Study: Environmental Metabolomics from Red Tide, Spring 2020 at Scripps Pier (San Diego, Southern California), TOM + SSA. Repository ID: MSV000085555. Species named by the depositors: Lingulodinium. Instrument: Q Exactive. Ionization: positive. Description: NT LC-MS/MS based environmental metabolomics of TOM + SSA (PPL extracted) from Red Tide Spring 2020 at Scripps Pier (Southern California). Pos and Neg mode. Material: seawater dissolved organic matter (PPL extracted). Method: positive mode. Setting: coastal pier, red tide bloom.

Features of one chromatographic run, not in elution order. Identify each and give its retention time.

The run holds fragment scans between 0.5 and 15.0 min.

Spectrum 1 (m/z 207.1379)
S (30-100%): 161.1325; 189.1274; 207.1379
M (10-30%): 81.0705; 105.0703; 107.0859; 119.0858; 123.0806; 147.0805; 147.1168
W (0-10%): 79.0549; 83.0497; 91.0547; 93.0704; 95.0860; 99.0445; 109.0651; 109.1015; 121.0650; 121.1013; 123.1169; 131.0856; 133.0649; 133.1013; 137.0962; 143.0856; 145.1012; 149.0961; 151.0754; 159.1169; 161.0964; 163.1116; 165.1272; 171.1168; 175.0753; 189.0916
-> The ion is C13H19O2+. Estimated probability 1.00. Retention 368 s.
Assigned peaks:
81.0705: C6H9+
91.0547: C7H7+
93.0704: C7H9+
95.0860: C7H11+
105.0703: C8H9+
107.0859: C8H11+
109.0651: C7H9O+
109.1015: C8H13+
119.0858: C9H11+
123.0806: C8H11O+
131.0856: C10H11+
133.0649: C9H9O+
133.1013: C10H13+
137.0962: C9H13O+
143.0856: C11H11+
145.1012: C11H13+
147.0805: C10H11O+
147.1168: C11H15+
149.0961: C10H13O+
159.1169: C12H15+
161.0964: C11H13O+
161.1325: C12H17+
171.1168: C13H15+
189.1274: C13H17O+
207.1379: precursor

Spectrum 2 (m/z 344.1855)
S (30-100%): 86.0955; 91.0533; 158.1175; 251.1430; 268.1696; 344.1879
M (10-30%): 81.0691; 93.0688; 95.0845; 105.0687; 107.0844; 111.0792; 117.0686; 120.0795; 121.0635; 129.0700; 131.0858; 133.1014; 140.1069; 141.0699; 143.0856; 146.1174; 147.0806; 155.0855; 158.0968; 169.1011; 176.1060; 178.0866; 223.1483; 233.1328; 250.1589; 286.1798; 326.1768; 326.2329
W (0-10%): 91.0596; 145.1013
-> The ion is C20H26NO4+. Estimated probability 0.99. Retention 392 s.
Assigned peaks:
81.0691: C6H9+
86.0955: C5H12N+
129.0700: C10H9+
131.0858: C10H11+
133.1014: C10H13+
140.1069: C8H14NO+
141.0699: C11H9+
143.0856: C11H11+
145.1013: C11H13+
146.1174: C7H16NO2+
147.0806: C10H11O+
155.0855: C12H11+
158.0968: C11H12N+
158.1175: C8H16NO2+
169.1011: C13H13+
178.0866: C10H12NO2+
223.1483: C17H19+
233.1328: C18H17+
250.1589: C18H20N+
251.1430: C18H19O+
268.1696: C18H22NO+
286.1798: C18H24NO2+
344.1879: precursor

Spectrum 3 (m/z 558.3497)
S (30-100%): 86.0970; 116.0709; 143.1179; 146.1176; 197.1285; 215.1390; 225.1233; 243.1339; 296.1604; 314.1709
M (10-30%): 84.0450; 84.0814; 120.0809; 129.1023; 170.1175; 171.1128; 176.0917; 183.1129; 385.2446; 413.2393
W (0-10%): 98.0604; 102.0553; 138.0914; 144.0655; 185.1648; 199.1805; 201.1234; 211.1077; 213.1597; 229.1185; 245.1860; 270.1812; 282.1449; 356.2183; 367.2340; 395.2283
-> Likely formula C26H47N5O8 ([M+H]+, ion C26H48N5O8+). Estimated probability 1.00. Retention 328 s.
Assigned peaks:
84.0450: C4H6NO+
84.0814: C5H10N+
86.0970: C5H12N+
98.0604: C5H8NO+
102.0553: C4H8NO2+
116.0709: C5H10NO2+
138.0914: C8H12NO+
143.1179: C7H15N2O+
144.0655: C6H10NO3+
146.1176: C7H16NO2+
170.1175: C9H16NO2+
171.1128: C8H15N2O2+
176.0917: C7H14NO4+
183.1129: C9H15N2O2+
185.1648: C10H21N2O+
197.1285: C10H17N2O2+
199.1805: C11H23N2O+
201.1234: C9H17N2O3+
211.1077: C10H15N2O3+
213.1597: C11H21N2O2+
215.1390: C10H19N2O3+
225.1233: C11H17N2O3+
229.1185: C10H17N2O4+
243.1339: C11H19N2O4+
245.1860: C12H25N2O3+
270.1812: C13H24N3O3+
282.1449: C13H20N3O4+
296.1604: C14H22N3O4+
314.1709: C14H24N3O5+
356.2183: C17H30N3O5+
385.2446: C18H33N4O5+
395.2283: C19H31N4O5+
413.2393: C19H33N4O6+

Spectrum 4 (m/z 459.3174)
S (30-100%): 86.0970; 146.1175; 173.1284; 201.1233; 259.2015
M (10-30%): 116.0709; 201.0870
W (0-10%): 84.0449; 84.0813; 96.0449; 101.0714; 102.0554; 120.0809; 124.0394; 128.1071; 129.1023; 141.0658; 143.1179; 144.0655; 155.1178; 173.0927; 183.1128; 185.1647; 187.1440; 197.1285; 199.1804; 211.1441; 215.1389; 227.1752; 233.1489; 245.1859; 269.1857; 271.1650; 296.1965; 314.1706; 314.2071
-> Likely formula C22H42N4O6 ([M+H]+, ion C22H43N4O6+). Class: Polypeptides. Estimated probability 0.99. Retention 335 s.
Assigned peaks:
84.0449: C4H6NO+
86.0970: C5H12N+
101.0714: C4H9N2O+
116.0709: C5H10NO2+
128.1071: C7H14NO+
141.0658: C6H9N2O2+
146.1175: C7H16NO2+
173.0927: C7H13N2O3+
173.1284: C8H17N2O2+
183.1128: C9H15N2O2+
187.1440: C9H19N2O2+
199.1804: C11H23N2O+
201.0870: C8H13N2O4+
201.1233: C9H17N2O3+
215.1389: C10H19N2O3+
259.2015: C13H27N2O3+
314.2071: C15H28N3O4+

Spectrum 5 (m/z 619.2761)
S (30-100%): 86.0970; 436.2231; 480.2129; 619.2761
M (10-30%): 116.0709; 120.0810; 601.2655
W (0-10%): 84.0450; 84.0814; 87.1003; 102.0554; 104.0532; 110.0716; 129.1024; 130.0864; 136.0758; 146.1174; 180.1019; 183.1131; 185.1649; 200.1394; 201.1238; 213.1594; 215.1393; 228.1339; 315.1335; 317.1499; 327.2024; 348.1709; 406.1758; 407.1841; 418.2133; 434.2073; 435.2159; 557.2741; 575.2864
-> Likely formula C33H38N4O8 ([M+H]+, ion C33H39N4O8+). Class: Tetrapyrroles and derivatives. Estimated probability 0.96. Retention 373 s.
Assigned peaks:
84.0450: C4H6NO+
84.0814: C5H10N+
86.0970: C5H12N+
102.0554: C4H8NO2+
110.0716: C5H8N3+
116.0709: C5H10NO2+
130.0864: C6H12NO2+
136.0758: C8H10NO+
146.1174: C7H16NO2+
180.1019: C10H14NO2+
183.1131: C9H15N2O2+
185.1649: C10H21N2O+
200.1394: C9H18N3O2+
215.1393: C10H19N2O3+
228.1339: C10H18N3O3+
315.1335: C17H19N2O4+
317.1499: C17H21N2O4+
348.1709: C21H22N3O2+
406.1758: C23H24N3O4+
418.2133: C25H28N3O3+
434.2073: C25H28N3O4+
436.2231: C25H30N3O4+
480.2129: C26H30N3O6+
601.2655: C33H37N4O7+
619.2761: precursor

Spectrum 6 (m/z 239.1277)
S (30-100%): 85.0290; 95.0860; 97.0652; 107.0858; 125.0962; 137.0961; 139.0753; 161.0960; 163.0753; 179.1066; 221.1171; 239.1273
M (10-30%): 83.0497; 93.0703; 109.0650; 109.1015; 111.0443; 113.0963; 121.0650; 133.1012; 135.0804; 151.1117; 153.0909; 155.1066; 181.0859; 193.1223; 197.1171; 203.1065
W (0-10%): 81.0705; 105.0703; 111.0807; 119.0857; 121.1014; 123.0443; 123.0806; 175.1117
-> Likely formula C13H18O4 ([M+H]+, ion C13H19O4+). Estimated probability 0.96. Retention 362 s.
Assigned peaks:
81.0705: C6H9+
83.0497: C5H7O+
85.0290: C4H5O2+
93.0703: C7H9+
95.0860: C7H11+
97.0652: C6H9O+
105.0703: C8H9+
107.0858: C8H11+
109.0650: C7H9O+
109.1015: C8H13+
111.0443: C6H7O2+
111.0807: C7H11O+
113.0963: C7H13O+
119.0857: C9H11+
121.0650: C8H9O+
121.1014: C9H13+
123.0443: C7H7O2+
123.0806: C8H11O+
125.0962: C8H13O+
133.1012: C10H13+
135.0804: C9H11O+
137.0961: C9H13O+
139.0753: C8H11O2+
151.1117: C10H15O+
153.0909: C9H13O2+
155.1066: C9H15O2+
161.0960: C11H13O+
163.0753: C10H11O2+
175.1117: C12H15O+
179.1066: C11H15O2+
181.0859: C10H13O3+
193.1223: C12H17O2+
197.1171: C11H17O3+
203.1065: C13H15O2+
221.1171: C13H17O3+
239.1273: precursor

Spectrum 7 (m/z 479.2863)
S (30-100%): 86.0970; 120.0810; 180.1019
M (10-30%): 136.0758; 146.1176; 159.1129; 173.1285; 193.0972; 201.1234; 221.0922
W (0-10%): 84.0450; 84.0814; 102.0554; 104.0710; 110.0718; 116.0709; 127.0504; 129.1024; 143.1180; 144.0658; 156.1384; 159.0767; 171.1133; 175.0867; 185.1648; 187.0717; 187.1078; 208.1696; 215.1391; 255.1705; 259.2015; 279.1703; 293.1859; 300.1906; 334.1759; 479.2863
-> Likely formula C24H38N4O6 ([M+H]+, ion C24H39N4O6+). Class: Polypeptides. Estimated probability 0.96. Retention 344 s.
Assigned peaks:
84.0450: C4H6NO+
84.0814: C5H10N+
86.0970: C5H12N+
102.0554: C4H8NO2+
116.0709: C5H10NO2+
127.0504: C5H7N2O2+
136.0758: C8H10NO+
143.1180: C7H15N2O+
146.1176: C7H16NO2+
156.1384: C9H18NO+
159.1129: C7H15N2O2+
173.1285: C8H17N2O2+
180.1019: C10H14NO2+
187.0717: C7H11N2O4+
187.1078: C8H15N2O3+
193.0972: C10H13N2O2+
201.1234: C9H17N2O3+
221.0922: C11H13N2O3+
259.2015: C13H27N2O3+
279.1703: C15H23N2O3+
293.1859: C16H25N2O3+
479.2863: precursor

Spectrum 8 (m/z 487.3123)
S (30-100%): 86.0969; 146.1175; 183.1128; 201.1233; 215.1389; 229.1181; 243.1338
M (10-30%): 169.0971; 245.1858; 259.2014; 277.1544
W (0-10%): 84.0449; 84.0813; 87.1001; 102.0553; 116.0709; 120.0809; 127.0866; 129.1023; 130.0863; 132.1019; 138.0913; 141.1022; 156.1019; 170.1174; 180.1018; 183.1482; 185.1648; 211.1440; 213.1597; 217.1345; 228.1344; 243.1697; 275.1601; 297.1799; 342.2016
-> Likely formula C23H42N4O7 ([M+H]+, ion C23H43N4O7+). Class: Polypeptides. Estimated probability 0.94. Retention 352 s.
Assigned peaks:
86.0969: C5H12N+
102.0553: C4H8NO2+
146.1175: C7H16NO2+
156.1019: C8H14NO2+
169.0971: C8H13N2O2+
170.1174: C9H16NO2+
180.1018: C10H14NO2+
183.1128: C9H15N2O2+
201.1233: C9H17N2O3+
215.1389: C10H19N2O3+
229.1181: C10H17N2O4+
243.1338: C11H19N2O4+
243.1697: C12H23N2O3+
245.1858: C12H25N2O3+
259.2014: C13H27N2O3+
342.2016: C16H28N3O5+

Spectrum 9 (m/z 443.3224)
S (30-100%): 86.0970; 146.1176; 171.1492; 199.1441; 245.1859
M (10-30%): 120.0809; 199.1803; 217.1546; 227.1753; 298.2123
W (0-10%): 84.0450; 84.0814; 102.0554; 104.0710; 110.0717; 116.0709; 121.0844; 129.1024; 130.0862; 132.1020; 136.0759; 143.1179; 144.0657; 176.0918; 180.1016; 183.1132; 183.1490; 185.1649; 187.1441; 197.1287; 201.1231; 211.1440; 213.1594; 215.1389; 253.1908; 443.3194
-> Likely formula C22H42N4O5 ([M+H]+, ion C22H43N4O5+). Class: Polypeptides. Estimated probability 0.99. Retention 326 s.
Assigned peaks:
84.0450: C4H6NO+
84.0814: C5H10N+
86.0970: C5H12N+
116.0709: C5H10NO2+
132.1020: C6H14NO2+
143.1179: C7H15N2O+
146.1176: C7H16NO2+
171.1492: C9H19N2O+
185.1649: C10H21N2O+
199.1441: C10H19N2O2+
199.1803: C11H23N2O+
213.1594: C11H21N2O2+
217.1546: C10H21N2O3+
227.1753: C12H23N2O2+
245.1859: C12H25N2O3+
253.1908: C14H25N2O2+
298.2123: C15H28N3O3+
443.3194: precursor

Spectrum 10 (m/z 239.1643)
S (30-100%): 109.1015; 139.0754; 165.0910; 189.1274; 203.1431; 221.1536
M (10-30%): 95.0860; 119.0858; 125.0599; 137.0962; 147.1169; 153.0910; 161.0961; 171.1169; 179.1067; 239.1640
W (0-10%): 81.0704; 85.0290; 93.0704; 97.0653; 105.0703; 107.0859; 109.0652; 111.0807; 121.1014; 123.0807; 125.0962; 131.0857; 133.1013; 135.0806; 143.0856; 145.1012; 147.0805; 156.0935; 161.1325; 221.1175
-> Likely formula C14H22O3 ([M+H]+, ion C14H23O3+). Estimated probability 0.85. Retention 382 s.
Assigned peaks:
85.0290: C4H5O2+
93.0704: C7H9+
95.0860: C7H11+
97.0653: C6H9O+
105.0703: C8H9+
107.0859: C8H11+
109.0652: C7H9O+
109.1015: C8H13+
119.0858: C9H11+
121.1014: C9H13+
123.0807: C8H11O+
125.0599: C7H9O2+
125.0962: C8H13O+
131.0857: C10H11+
133.1013: C10H13+
137.0962: C9H13O+
139.0754: C8H11O2+
143.0856: C11H11+
145.1012: C11H13+
147.1169: C11H15+
153.0910: C9H13O2+
161.0961: C11H13O+
161.1325: C12H17+
165.0910: C10H13O2+
171.1169: C13H15+
179.1067: C11H15O2+
189.1274: C13H17O+
203.1431: C14H19O+
221.1536: C14H21O2+
239.1640: precursor

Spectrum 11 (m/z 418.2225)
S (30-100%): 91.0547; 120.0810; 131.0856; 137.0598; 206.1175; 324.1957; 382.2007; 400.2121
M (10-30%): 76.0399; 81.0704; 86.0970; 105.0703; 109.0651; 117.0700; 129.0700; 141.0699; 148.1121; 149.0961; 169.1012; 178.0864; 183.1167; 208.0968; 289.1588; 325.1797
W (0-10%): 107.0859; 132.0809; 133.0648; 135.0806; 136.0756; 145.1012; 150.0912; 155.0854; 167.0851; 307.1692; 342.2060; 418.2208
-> The ion is C23H32NO6+. Estimated probability 0.99. Retention 401 s.
Assigned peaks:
76.0399: C2H6NO2+
81.0704: C6H9+
86.0970: C5H12N+
91.0547: C7H7+
105.0703: C8H9+
107.0859: C8H11+
109.0651: C7H9O+
117.0700: C9H9+
129.0700: C10H9+
131.0856: C10H11+
132.0809: C9H10N+
133.0648: C9H9O+
135.0806: C9H11O+
136.0756: C8H10NO+
137.0598: C8H9O2+
141.0699: C11H9+
145.1012: C11H13+
148.1121: C10H14N+
149.0961: C10H13O+
150.0912: C9H12NO+
155.0854: C12H11+
167.0851: C13H11+
169.1012: C13H13+
178.0864: C10H12NO2+
183.1167: C14H15+
206.1175: C12H16NO2+
208.0968: C11H14NO3+
289.1588: C21H21O+
307.1692: C21H23O2+
324.1957: C21H26NO2+
325.1797: C21H25O3+
342.2060: C21H28NO3+
382.2007: C23H28NO4+
400.2121: C23H30NO5+
418.2208: precursor

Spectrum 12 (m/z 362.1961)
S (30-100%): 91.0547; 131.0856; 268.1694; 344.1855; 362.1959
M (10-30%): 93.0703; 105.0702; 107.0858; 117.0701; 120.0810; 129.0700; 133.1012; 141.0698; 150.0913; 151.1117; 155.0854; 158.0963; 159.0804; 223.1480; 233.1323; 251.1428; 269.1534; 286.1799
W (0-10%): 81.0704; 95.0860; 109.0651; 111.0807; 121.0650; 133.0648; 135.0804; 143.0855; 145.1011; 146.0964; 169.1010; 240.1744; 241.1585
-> The ion is C20H28NO5+. Estimated probability 1.00. Retention 339 s.
Assigned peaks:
81.0704: C6H9+
91.0547: C7H7+
93.0703: C7H9+
95.0860: C7H11+
105.0702: C8H9+
107.0858: C8H11+
109.0651: C7H9O+
111.0807: C7H11O+
117.0701: C9H9+
121.0650: C8H9O+
129.0700: C10H9+
131.0856: C10H11+
133.0648: C9H9O+
133.1012: C10H13+
135.0804: C9H11O+
141.0698: C11H9+
143.0855: C11H11+
145.1011: C11H13+
146.0964: C10H12N+
150.0913: C9H12NO+
151.1117: C10H15O+
155.0854: C12H11+
158.0963: C11H12N+
159.0804: C11H11O+
169.1010: C13H13+
223.1480: C17H19+
233.1323: C18H17+
240.1744: C17H22N+
241.1585: C17H21O+
251.1428: C18H19O+
268.1694: C18H22NO+
269.1534: C18H21O2+
286.1799: C18H24NO2+
344.1855: C20H26NO4+
362.1959: precursor

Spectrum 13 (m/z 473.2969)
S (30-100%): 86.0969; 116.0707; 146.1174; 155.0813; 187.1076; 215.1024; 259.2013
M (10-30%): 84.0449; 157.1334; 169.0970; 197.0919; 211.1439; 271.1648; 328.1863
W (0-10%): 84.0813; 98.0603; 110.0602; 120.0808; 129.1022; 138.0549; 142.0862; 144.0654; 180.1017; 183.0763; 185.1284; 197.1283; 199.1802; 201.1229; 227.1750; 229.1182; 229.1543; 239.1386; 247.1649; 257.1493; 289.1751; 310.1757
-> Likely formula C22H40N4O7 ([M+H]+, ion C22H41N4O7+). Class: Polypeptides. Estimated probability 0.95. Retention 337 s.
Assigned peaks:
84.0449: C4H6NO+
86.0969: C5H12N+
98.0603: C5H8NO+
110.0602: C6H8NO+
116.0707: C5H10NO2+
142.0862: C7H12NO2+
146.1174: C7H16NO2+
155.0813: C7H11N2O2+
157.1334: C8H17N2O+
169.0970: C8H13N2O2+
185.1284: C9H17N2O2+
187.1076: C8H15N2O3+
197.0919: C9H13N2O3+
197.1283: C10H17N2O2+
199.1802: C11H23N2O+
201.1229: C9H17N2O3+
211.1439: C11H19N2O2+
215.1024: C9H15N2O4+
229.1543: C11H21N2O3+
257.1493: C12H21N2O4+
259.2013: C13H27N2O3+
271.1648: C13H23N2O4+
310.1757: C15H24N3O4+
328.1863: C15H26N3O5+

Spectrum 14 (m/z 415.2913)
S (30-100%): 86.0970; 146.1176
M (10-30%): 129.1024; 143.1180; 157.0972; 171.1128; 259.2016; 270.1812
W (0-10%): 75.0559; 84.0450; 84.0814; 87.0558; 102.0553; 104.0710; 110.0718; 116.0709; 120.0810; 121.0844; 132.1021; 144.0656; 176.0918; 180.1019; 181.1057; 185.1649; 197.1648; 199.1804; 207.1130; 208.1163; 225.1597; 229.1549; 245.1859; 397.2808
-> Likely formula C20H38N4O5 ([M+H]+, ion C20H39N4O5+). Estimated probability 0.92. Retention 333 s.
Assigned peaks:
86.0970: C5H12N+
116.0709: C5H10NO2+
143.1180: C7H15N2O+
146.1176: C7H16NO2+
157.0972: C7H13N2O2+
171.1128: C8H15N2O2+
180.1019: C10H14NO2+
207.1130: C11H15N2O2+
225.1597: C12H21N2O2+
245.1859: C12H25N2O3+
259.2016: C13H27N2O3+
270.1812: C13H24N3O3+
